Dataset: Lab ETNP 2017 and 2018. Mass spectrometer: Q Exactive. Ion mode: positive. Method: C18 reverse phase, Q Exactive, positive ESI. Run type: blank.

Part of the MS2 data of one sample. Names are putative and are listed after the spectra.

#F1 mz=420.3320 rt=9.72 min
MAJOR, 33-100%: [135.1169 [C10H15+], 191.1795 [C14H23+], 195.1228 [C8H19O5+]]
MODERATE, 8-33%: [83.0857 [C6H11+], 89.0598, 93.0700 [C7H9+], 95.0856 [C7H11+], 107.0856 [C8H11+], 121.1012 [C9H13+], 149.1326 [C11H17+]]
#F2 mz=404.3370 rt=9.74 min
MAJOR, 33-100%: [135.1168 [C10H15+], 191.1795 [C14H23+]]
MODERATE, 8-33%: [83.0857 [C6H11+], 95.0857 [C7H11+], 107.0855 [C8H11+], 109.1016 [C8H13+], 121.1010 [C9H13+], 151.0966 [C6H15O4+], 175.0155, 331.1292]
#F3 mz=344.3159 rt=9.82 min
MAJOR, 33-100%: [116.0528, 303.0632, 308.2946 [C20H38NO+]]
MODERATE, 8-33%: [88.0217, 95.0856 [C7H11+], 278.2855 [C19H36N+], 288.2686, 306.2799, 344.3156 [C20H42NO3+ (precursor)]]
MINOR, 0-8%: [83.0856 [C6H11+]]
#F4 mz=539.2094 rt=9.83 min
MAJOR, 33-100%: [281.0997 [C12H18NaO6+], 539.2101 [C24H36NaO12+ (precursor)]]
MODERATE, 8-33%: [195.0628 [C8H12NaO4+], 367.1364 [C16H24NaO8+], 453.1732 [C20H30NaO10+]]
MINOR, 0-8%: [109.0261]
#F5 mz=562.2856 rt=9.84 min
MAJOR, 33-100%: [155.0703 [C8H11O3+], 562.2850 [C26H44NO12+ (precursor)]]
MODERATE, 8-33%: [87.0441 [C4H7O2+], 241.1065 [C12H17O5+], 259.1172 [C12H19O6+], 345.1541 [C16H25O8+]]
MINOR, 0-8%: [89.0596 [C4H9O2+], 133.0854 [C6H13O3+], 173.0814 [C8H13O4+], 431.1887]
#F6 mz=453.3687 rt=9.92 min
MAJOR, 33-100%: [210.1853 [C13H24NO+]]
MODERATE, 8-33%: [227.2124 [C13H27N2O+], 281.0995]
MINOR, 0-8%: [109.1014 [C8H13+], 125.0962 [C8H13O+], 127.1119 [C8H15O+], 209.2014 [C13H25N2+], 226.1809 [C13H24NO2+], 367.1360, 435.3566 [C26H47N2O3+]]
#F7 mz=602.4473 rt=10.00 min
MAJOR, 33-100%: [89.0598 [C4H9O2+], 133.0860 [C6H13O3+]]
MODERATE, 8-33%: [85.1013 [C6H13+], 117.0911 [C6H13O2+], 177.1125 [C8H17O4+], 215.2009 [C13H27O2+]]
MINOR, 0-8%: [87.0442 [C4H7O2+], 127.1483 [C9H19+], 171.1746 [C11H23O+], 259.2270 [C15H31O3+]]
#F8 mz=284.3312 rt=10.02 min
MAJOR, 33-100%: [284.3314 [C19H42N+ (precursor)]]
MODERATE, 8-33%: [149.0598, 186.2218 [C12H28N+]]
MINOR, 0-8%: [85.1013 [C6H13+], 88.0760, 95.0858, 102.1284 [C6H16N+], 105.0336, 200.2375 [C13H30N+], 239.1491]

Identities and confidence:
F1 (420.3320): Ion C22H46NO6+, likely [M+NH4]+ of C22H42O6; structure open. (p = 0.91)
F2 (404.3370): Ion C22H46NO5+; neutral C22H42O5, RDBE 2; structure open.
F3 (344.3159): Ion C20H42NO3+, likely [M+H]+ of C20H41NO3; structure open. (p = 0.93)
F4 (539.2094): Composition C24H36NaO12+; not identified further.
F5 (562.2856): Formula only (level 4): C26H40O12, [M+NH4]+.
F6 (453.3687): Ion formula probably C26H49N2O4+. (p = 0.85)
F7 (602.4473): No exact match. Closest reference: Polidocanol, CCCCCCCCCCCCOCCOCCOCCOCCOCCOCCOCCOCCOCCO ([M+NH4]+ 600.4681), shifted by +1.9793 (+O -CH2). So [M+NH4]+ of C29H60O11. The formula is firmer than the structure.
F8 (284.3312): Composition C19H42N+; not identified further. Likely class: Organonitrogen compounds. (p = 1.00)
